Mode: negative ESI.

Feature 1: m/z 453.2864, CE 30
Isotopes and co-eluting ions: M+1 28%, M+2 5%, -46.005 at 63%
abundant (above 30% of base peak): 407.2803 [C24H39O5- (loss of CH2O2)]
less abundant (5-30%): 408.2849 / 68.0011
low abundance (below 5%): 343.2654
ID: Ion formula C25H41O7-; adduct and structure open. Retention time: 9.2 min.

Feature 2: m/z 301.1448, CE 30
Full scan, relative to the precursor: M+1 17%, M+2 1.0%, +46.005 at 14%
abundant (above 30% of base peak): 301.1445 [C18H21O4- (precursor)] / 253.1234 [C17H17O2- (loss of CH4O2)]
less abundant (5-30%): 271.1340 [C17H19O3- (loss of CH2O)]
low abundance (below 5%): 283.1356 / 254.1265 / 241.1245 / 121.0291 [C7H5O2-] / 109.0656 [C7H9O-] / 107.0501 [C7H7O-]
ID: [M-H]-, C18H22O4, OCC(Cc1cccc(O)c1)C(CO)Cc1cccc(O)c1, Enterodiol [level 2]. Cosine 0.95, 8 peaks. Retention time: 9.2 min.

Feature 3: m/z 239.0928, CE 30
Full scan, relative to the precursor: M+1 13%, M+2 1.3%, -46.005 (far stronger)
abundant (above 30% of base peak): 193.0869 [C11H13O3- (loss of CH2O2)]
less abundant (5-30%): 129.8908 / 96.9599 / 96.9157
ID: Ion formula C12H15O5-; adduct and structure open. Retention time: 9.4 min.

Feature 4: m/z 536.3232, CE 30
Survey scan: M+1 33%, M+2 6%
abundant (above 30% of base peak): 536.3230 [C29H46NO8- (precursor)] / 128.0352 [C5H6NO3-]
less abundant (5-30%): 407.2800 [C24H39O5-] / 146.0460 [C5H8NO4-] / 102.0559 [C4H8NO2-]
low abundance (below 5%): 518.3170 / 492.3345 / 420.7916 / 408.2837 / 205.1131 / 124.0354 / 97.9235
ID: Ion formula C29H46NO8-; adduct and structure open. Retention time: 9.7 min.

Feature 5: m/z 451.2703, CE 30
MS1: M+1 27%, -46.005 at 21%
abundant (above 30% of base peak): 405.2643 [C24H37O5- (loss of CH2O2)]
less abundant (5-30%): 406.2689
ID: Ion formula C25H39O7-; adduct and structure open. Retention time: 10.0 min.

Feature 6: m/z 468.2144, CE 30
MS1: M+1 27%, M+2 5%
abundant (above 30% of base peak): 468.2143 [C25H30N3O6- (precursor)] / 255.1503 [C16H19N2O-]
less abundant (5-30%): 424.2242 [C24H30N3O4- (loss of CO2)] / 423.2741 / 343.1300 [C18H19N2O5-] / 299.1412 / 256.1558 / 240.1272 / 124.0769 [C7H10NO-]
low abundance (below 5%): 344.1349 / 241.1344 / 122.0614 [C7H8NO-] / 120.0819
ID: C25H30N3O6-; most likely C25H31N3O6 as [M-H]-. No structure assigned. Retention time: 10.1 min.

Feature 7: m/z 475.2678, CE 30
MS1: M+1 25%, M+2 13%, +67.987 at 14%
abundant (above 30% of base peak): 475.2675 [C25H40NaO7- (precursor)] / 407.2800 [C24H39O5- (loss of CHNaO2)]
less abundant (5-30%): 408.2851 / 67.9553
low abundance (below 5%): 361.2754 / 343.2646
ID: Ion formula C25H40NaO7-; adduct and structure open. Another ion of the same compound would help confirm this. Retention time: 10.1 min.

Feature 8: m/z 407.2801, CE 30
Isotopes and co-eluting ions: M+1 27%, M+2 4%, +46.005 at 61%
abundant (above 30% of base peak): 407.2799 [C24H39O5- (precursor)]
low abundance (below 5%): 371.2590 [C24H35O3- (loss of 2 H2O)] / 363.2905 [C23H39O3- (loss of CO2)] / 361.2748 [C23H37O3- (loss of CH2O2)] / 345.2795 [C23H37O2- (loss of CH2O3)] / 343.2643 [C23H35O2- (loss of CH2O2 + H2O)] / 325.2534 [C23H33O- (loss of CH6O4)] / 69.0346 [C4H5O-]
ID: Ion formula C24H39O5-; adduct and structure open. Retention time: 10.1 min.

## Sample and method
Mass spectrometer: Thermo Scientific Q Exactive Plus
MassIVE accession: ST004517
